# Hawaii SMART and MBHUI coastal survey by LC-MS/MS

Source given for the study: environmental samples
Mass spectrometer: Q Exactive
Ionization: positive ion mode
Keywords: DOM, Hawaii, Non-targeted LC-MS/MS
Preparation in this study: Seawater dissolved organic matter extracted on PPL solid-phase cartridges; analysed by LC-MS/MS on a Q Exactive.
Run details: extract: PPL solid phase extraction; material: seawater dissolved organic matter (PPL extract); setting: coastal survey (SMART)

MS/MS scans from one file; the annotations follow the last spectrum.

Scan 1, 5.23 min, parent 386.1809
87.0449 = 21 <C4H7O2+>
89.0604 = 40 <C4H9O2+>
103.0394 = 37 <C4H7O3+>
103.0758 = 44 <C5H11O2+>
133.0862 = 29 <C6H13O3+>
147.1018 = 28 <C7H15O3+>
217.1231 = 24 <C14H17O2+>
241.1229 = 22 <C16H17O2+>
245.1176 = 31 <C15H17O3+>
259.1331 = 33 <C16H19O3+>
277.1446 = 29 <C16H21O4+>
287.1282 = 54 <C17H19O4+>
291.1222 = 26
305.1387 = 79 <C17H21O5+>
309.1324 = 24
315.1221 = 29
323.1496 = 46 <C17H23O6+>
333.1334 = 79 <C18H21O6+>
333.1708 = 31
351.1070 = 20
351.1441 = 100 <C18H23O7+>
369.1553 = 46 <C18H25O8+>
Scan 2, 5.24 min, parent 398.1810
99.0444 = 25 <C5H7O2+>
229.1220 = 19
239.1078 = 15 <C16H15O2+>
243.1387 = 20 <C16H19O2+>
271.1331 = 25 <C17H19O3+>
281.1166 = 15
289.1440 = 24 <C17H21O4+>
299.1281 = 37 <C18H19O4+>
299.1643 = 16
303.1226 = 19
317.1388 = 64 <C18H21O5+>
317.1759 = 23
327.1232 = 17 <C19H19O5+>
327.1597 = 20
335.1125 = 16 <C17H19O7+>
335.1494 = 40 <C18H23O6+>
345.1333 = 50 <C19H21O6+>
345.1703 = 35
363.1443 = 100 <C19H23O7+>
363.1817 = 22
381.1548 = 64 <C19H25O8+>
398.1826 = 17 <C19H28NO8+ (precursor)>
Scan 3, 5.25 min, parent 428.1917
103.0395 = 16 <C4H7O3+>
104.1074 = 100
112.1123 = 18
132.1021 = 22
231.1026 = 14 <C14H15O3+>
251.1847 = 17
255.1387 = 14 <C17H19O2+>
269.1180 = 15 <C17H17O3+>
283.1329 = 17 <C18H19O3+>
301.1439 = 30 <C18H21O4+>
311.1284 = 18 <C19H19O4+>
319.1547 = 18 <C18H23O5+>
329.1390 = 35 <C19H21O5+>
333.1340 = 21 <C18H21O6+>
347.1494 = 50 <C19H23O6+>
351.1428 = 18
357.1331 = 21 <C20H21O6+>
365.1618 = 23 <C19H25O7+>
375.1421 = 44
375.1866 = 19
393.1552 = 64 <C20H25O8+>
411.1663 = 36 <C20H27O9+>
Scan 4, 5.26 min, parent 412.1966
112.1124 = 100
243.1386 = 16 <C16H19O2+>
267.1387 = 18 <C18H19O2+>
271.1328 = 15 <C17H19O3+>
285.1123 = 18 <C17H17O4+>
285.1481 = 33
289.1429 = 15
295.1324 = 15
303.1593 = 20 <C18H23O4+>
313.1436 = 41 <C19H21O4+>
331.1167 = 31
331.1541 = 46 <C19H23O5+>
341.1387 = 16 <C20H21O5+>
349.1278 = 27
349.1638 = 26
359.1118 = 22
359.1491 = 54 <C20H23O6+>
377.1212 = 41
377.1603 = 83 <C20H25O7+>
394.2601 = 21
395.1313 = 22
395.1747 = 45
Scan 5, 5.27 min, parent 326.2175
75.0448 = 24 <C3H7O2+>
83.0863 = 3
85.0291 = 16 <C4H5O2+>
87.0446 = 10 <C4H7O2+>
89.0603 = 33 <C4H9O2+>
101.0601 = 3
101.0965 = 9 <C6H13O+>
107.0707 = 37 <C4H11O3+>
111.0444 = 6 <C6H7O2+>
114.0917 = 4
117.0549 = 16 <C5H9O3+>
129.0548 = 6 <C6H9O3+>
163.1329 = 100 <C8H19O3+>
217.1223 = 4
245.1172 = 6
263.1282 = 6
273.1122 = 3
280.1909 = 7
291.1228 = 11
308.2224 = 5
308.2590 = 4
309.1333 = 11
Scan 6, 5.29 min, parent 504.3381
81.0707 = 10 <C6H9+>
86.0971 = 3
87.0446 = 15 <C4H7O2+>
89.0603 = 100 <C4H9O2+>
99.0448 = 3
99.0810 = 22 <C6H11O+>
101.0602 = 5 <C5H9O2+>
107.0709 = 2
131.0707 = 3
133.0861 = 72 <C6H13O3+>
143.1068 = 11 <C8H15O2+>
145.0862 = 3
151.0968 = 4
177.1124 = 13 <C8H17O4+>
187.1335 = 5 <C10H19O3+>
195.1225 = 5 <C8H19O5+>
231.1588 = 5 <C12H23O4+>
239.1492 = 5 <C10H23O6+>
249.1705 = 2
283.1750 = 2
293.1963 = 3
487.3116 = 17 <C22H47O11+>
Scan 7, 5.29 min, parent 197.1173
81.0704 = 7 <C6H9+>
91.0549 = 7 <C7H7+>
93.0704 = 15 <C7H9+>
95.0497 = 8 <C6H7O+>
95.0861 = 8 <C7H11+>
105.0704 = 11 <C8H9+>
107.0859 = 38 <C8H11+>
109.0653 = 10 <C7H9O+>
109.1016 = 14 <C8H13+>
119.0858 = 11 <C9H11+>
121.0650 = 9 <C8H9O+>
123.0807 = 6 <C8H11O+>
133.1013 = 41 <C10H13+>
135.1170 = 47 <C10H15+>
137.0598 = 10 <C8H9O2+>
137.0962 = 23 <C9H13O+>
151.0757 = 8 <C9H11O2+>
151.1118 = 14 <C10H15O+>
161.0962 = 34 <C11H13O+>
179.0726 = 6
179.1067 = 100 <C11H15O2+>
197.1171 = 83 <C11H17O3+ (precursor)>
Scan 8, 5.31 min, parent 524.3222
81.0706 = 4 <C6H9+>
82.0658 = 4
91.0546 = 2
93.0704 = 7 <C7H9+>
95.0497 = 2
95.0862 = 2
110.0968 = 97 <C7H12N+>
121.0649 = 2
136.1122 = 2
151.0756 = 2
154.1226 = 3
180.1381 = 5 <C11H18NO+>
198.1488 = 3
432.3103 = 3
450.3216 = 14 <C26H44NO5+>
470.2903 = 4 <C28H40NO5+>
488.3011 = 12 <C28H42NO6+>
506.3116 = 76 <C28H44NO7+>
524.3248 = 100 <C28H46NO8+ (precursor)>

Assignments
1 (386.1809): Likely formula C18H24O8 ([M+NH4]+, ion C18H28NO8+).
2 (398.1810): Likely formula C19H24O8 ([M+NH4]+, ion C19H28NO8+).
3 (428.1917): Composition C20H30NO9+; not identified further.
4 (412.1966): Composition C20H30NO8+; not identified further.
5 (326.2175): Likely formula C14H28O7 ([M+NH4]+, ion C14H32NO7+).
Candidates for C14H28O7 [M+NH4]+, with the chance of each: CCCCOCCOCCOC1OC(C)C(O)C(O)C1O (in silico) (14%); CC(C)COCCOCCOC1OC(C)C(O)C(O)C1O (5%); other (81%)
6 (504.3381): Likely formula C22H46O11 ([M+NH4]+, ion C22H50NO11+).
7 (197.1173): Putatively Loliolide (C11H16O3, [M+H]+): C1(O)CC(C)(C)C2=CC(=O)OC2(C)C1
8 (524.3222): Composition C28H46NO8+; not identified further.
